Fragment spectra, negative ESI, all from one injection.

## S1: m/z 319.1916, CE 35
319.190 (rel. int. 812) precursor
301.180 (rel. int. 235) C19H25O3- (loss of H2O)
283.169 (rel. int. 62) C19H23O2- (loss of 2 H2O)
275.200 (rel. int. 905) C18H27O2- (loss of CO2)
257.190 (rel. int. 395) C18H25O- (loss of CH2O3)
233.018 (rel. int. 164)
231.211 (rel. int. 87) C17H27- (loss of C2O4)
203.144 (rel. int. 52) C14H19O- (loss of C5H8O3)
177.164 (rel. int. 88) C13H21- (loss of C6H6O4)
163.076 (rel. int. 52) C10H11O2- (loss of C9H16O2)
149.097 (rel. int. 61) C10H13O- (loss of C9H14O3)
137.097 (rel. int. 43) C9H13O- (loss of C10H14O3)
135.081 (rel. int. 59) C9H11O- (loss of C10H16O3)
127.076 (rel. int. 57) C7H11O2- (loss of C12H16O2)
123.081 (rel. int. 79) C8H11O- (loss of C11H16O3)
111.081 (rel. int. 49) C7H11O-
109.065 (rel. int. 154) C7H9O-
107.050 (rel. int. 97) C7H7O-
106.042 (rel. int. 132) C7H6O-•
97.065 (rel. int. 165) C6H9O-
95.050 (rel. int. 132) C6H7O-
83.050 (rel. int. 303) C5H7O-
81.034 (rel. int. 166) C5H5O-
79.957 (rel. int. 146)
71.013 (rel. int. 81) C3H3O2-
61.988 (rel. int. 82)
59.013 (rel. int. 1000) C2H3O2-
57.034 (rel. int. 87) C3H5O-
Interpretation: C19H27O4-; most likely C19H28O4 as [M-H]-. No structure assigned. Observed at 91 s.

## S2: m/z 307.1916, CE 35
307.190 (rel. int. 1000) precursor
289.180 (rel. int. 345) C18H25O3- (loss of H2O)
263.201 (rel. int. 482) C17H27O2- (loss of CO2)
245.190 (rel. int. 264) C17H25O- (loss of CH2O3)
240.217 (rel. int. 75)
232.030 (rel. int. 72)
210.153 (rel. int. 72)
190.050 (rel. int. 132)
129.055 (rel. int. 192) C6H9O3- (loss of C12H18O)
128.075 (rel. int. 67)
119.017 (rel. int. 90)
109.065 (rel. int. 120) C7H9O- (loss of C11H18O3)
97.066 (rel. int. 131) C6H9O-
96.963 (rel. int. 89)
96.960 (rel. int. 319)
83.050 (rel. int. 111) C5H7O-
81.034 (rel. int. 102) C5H5O-
68.060 (rel. int. 67)
61.988 (rel. int. 156)
59.013 (rel. int. 518) C2H3O2-
58.922 (rel. int. 69)
Interpretation: The ion is C18H27O4-. Observed at 94 s.

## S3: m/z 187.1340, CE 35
187.133 (rel. int. 88) precursor
141.128 (rel. int. 182) C9H17O- (loss of CH2O2)
107.050 (rel. int. 319) C7H7O- (loss of C3H12O2)
79.957 (rel. int. 68)
59.013 (rel. int. 1000) C2H3O2- (loss of C8H16O)
41.003 (rel. int. 88) C2HO- (loss of C8H18O2)
Interpretation: The ion is C10H19O3-. Observed at 97 s.

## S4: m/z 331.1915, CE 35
331.190 (rel. int. 575) precursor
313.179 (rel. int. 44) C20H25O3- (loss of H2O)
291.321 (rel. int. 50)
287.201 (rel. int. 543) C19H27O2- (loss of CO2)
269.190 (rel. int. 259) C19H25O- (loss of CH2O3)
243.211 (rel. int. 274) C18H27- (loss of C2O4)
189.164 (rel. int. 68) C14H21- (loss of C6H6O4)
161.133 (rel. int. 55) C12H17- (loss of C8H10O4)
155.107 (rel. int. 100) C9H15O2- (loss of C11H12O2)
135.081 (rel. int. 61) C9H11O- (loss of C11H16O3)
121.102 (rel. int. 54) C9H13-
109.065 (rel. int. 58) C7H9O-
107.086 (rel. int. 49) C8H11-
107.050 (rel. int. 69) C7H7O-
106.042 (rel. int. 70)
97.065 (rel. int. 119) C6H9O-
96.960 (rel. int. 61)
95.050 (rel. int. 77) C6H7O-
83.050 (rel. int. 151) C5H7O-
81.034 (rel. int. 64) C5H5O-
78.105 (rel. int. 45)
72.917 (rel. int. 61)
67.018 (rel. int. 47) C4H3O-
61.988 (rel. int. 170)
59.013 (rel. int. 1000) C2H3O2-
57.975 (rel. int. 584)
57.034 (rel. int. 61) C3H5O-
Interpretation: The ion is C20H27O4-. Observed at 92 s.

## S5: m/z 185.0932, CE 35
185.092 (rel. int. 43) precursor
167.107 (rel. int. 32)
167.082 (rel. int. 182) C8H11N2O2- (loss of H2O)
139.112 (rel. int. 33)
139.087 (rel. int. 42) C7H11N2O- (loss of CH2O2)
111.056 (rel. int. 97) C5H7N2O- (loss of C3H6O2)
110.048 (rel. int. 43)
101.072 (rel. int. 1000) C4H9N2O- (loss of C4H4O2)
98.024 (rel. int. 31)
95.025 (rel. int. 33)
84.045 (rel. int. 34)
83.013 (rel. int. 93) C4H3O2- (loss of C4H10N2O)
82.029 (rel. int. 41) C4H4NO- (loss of C4H9NO2)
72.993 (rel. int. 43) C2HO3- (loss of C6H12N2)
59.013 (rel. int. 73) C2H3O2- (loss of C6H10N2O)
55.019 (rel. int. 50) C3H3O- (loss of C5H10N2O2)
44.014 (rel. int. 124) CH2NO- (loss of C7H11NO2)
43.019 (rel. int. 37)
41.998 (rel. int. 764) CNO- (loss of C7H13NO2)
Interpretation: C8H13N2O3-; most likely C8H14N2O3 as [M-H]-. No structure assigned. Class: Carboxylic acids and derivatives. Observed at 90 s.

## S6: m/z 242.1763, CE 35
242.175 (rel. int. 724) precursor
225.149 (rel. int. 391) C13H21O3- (loss of NH3)
224.165 (rel. int. 56) C13H22NO2- (loss of H2O)
181.159 (rel. int. 571) C12H21O- (loss of CH3NO2)
179.057 (rel. int. 34)
168.994 (rel. int. 31)
168.090 (rel. int. 44)
112.985 (rel. int. 75)
106.082 (rel. int. 31)
103.920 (rel. int. 43)
99.030 (rel. int. 34)
79.957 (rel. int. 53)
68.995 (rel. int. 124)
61.988 (rel. int. 1000)
59.013 (rel. int. 292) C2H3O2- (loss of C11H21NO)
Interpretation: The ion is C13H24NO3-. Observed at 90 s.

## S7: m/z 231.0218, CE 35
231.022 (rel. int. 1000) precursor
203.219 (rel. int. 11)
196.125 (rel. int. 9)
195.045 (rel. int. 48) C13H7O2- (loss of HCl)
167.050 (rel. int. 65) C12H7O- (loss of CHClO)
136.823 (rel. int. 9)
135.129 (rel. int. 9)
135.045 (rel. int. 16)
120.021 (rel. int. 45) C7H4O2-•
119.013 (rel. int. 23)
111.000 (rel. int. 10) C6H4Cl- (loss of C7H4O2)
96.960 (rel. int. 63)
93.034 (rel. int. 15) C6H5O- (loss of C7H3ClO)
92.026 (rel. int. 249) C6H4O-•
91.019 (rel. int. 237)
80.965 (rel. int. 17)
79.957 (rel. int. 54)
72.021 (rel. int. 8)
61.988 (rel. int. 10)
59.013 (rel. int. 33) C2H3O2- (loss of C11H5Cl)
Interpretation: C13H8ClO2-; most likely C13H9ClO2 as [M-H]-. No structure assigned. Class: Benzene and substituted derivatives. Observed at 95 s.
Chance of each structure for C13H9ClO2 [M-H]-: 4-Chloro-4'-hydroxybenzophenone, O=C(c1ccc(O)cc1)c1ccc(Cl)cc1 21% | (2-chlorophenyl)-(4-hydroxyphenyl)methanone, O=C(c1ccc(O)cc1)c1ccccc1Cl 4% | (3-chlorophenyl)-(4-hydroxyphenyl)methanone, O=C(c1ccc(O)cc1)c1cccc(Cl)c1 4% | none of these 71%

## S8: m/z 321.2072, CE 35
321.207 (rel. int. 1000) precursor
303.196 (rel. int. 321)
285.185 (rel. int. 183) C19H25O2- (loss of 2 H2O)
277.216 (rel. int. 160) C18H29O2- (loss of CO2)
261.184 (rel. int. 24) C17H25O2- (loss of C2H4O2)
259.206 (rel. int. 321) C18H27O- (loss of CH2O3)
223.170 (rel. int. 26) C14H23O2- (loss of C5H6O2)
207.139 (rel. int. 26)
179.144 (rel. int. 26) C12H19O- (loss of C7H10O3)
153.128 (rel. int. 22) C10H17O- (loss of C9H12O3)
139.112 (rel. int. 26) C9H15O- (loss of C10H14O3)
137.097 (rel. int. 36) C9H13O- (loss of C10H16O3)
135.117 (rel. int. 38) C10H15- (loss of C9H14O4)
123.081 (rel. int. 80) C8H11O- (loss of C11H18O3)
119.050 (rel. int. 34) C8H7O-
111.081 (rel. int. 70) C7H11O-
109.065 (rel. int. 80) C7H9O-
107.050 (rel. int. 92) C7H7O-
106.042 (rel. int. 172) C7H6O-•
97.065 (rel. int. 193) C6H9O-
96.960 (rel. int. 83)
95.050 (rel. int. 113) C6H7O-
83.050 (rel. int. 144) C5H7O-
81.034 (rel. int. 70) C5H5O-
71.013 (rel. int. 58) C3H3O2-
61.988 (rel. int. 55)
59.013 (rel. int. 302) C2H3O2-
57.034 (rel. int. 112) C3H5O-
Interpretation: The ion is C19H29O4-. Observed at 88 s.

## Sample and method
Organism or sample type: Homo sapiens
Mass spectrometer: Thermo Orbitrap Fusion Lumos Tribrid
Preparation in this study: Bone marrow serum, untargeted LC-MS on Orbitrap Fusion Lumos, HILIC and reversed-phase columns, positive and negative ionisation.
Method: HILIC negative
Time: day 28 after CAR T infusion
Material: bone marrow serum
Treatment: CD19 CAR T cell therapy
Clinical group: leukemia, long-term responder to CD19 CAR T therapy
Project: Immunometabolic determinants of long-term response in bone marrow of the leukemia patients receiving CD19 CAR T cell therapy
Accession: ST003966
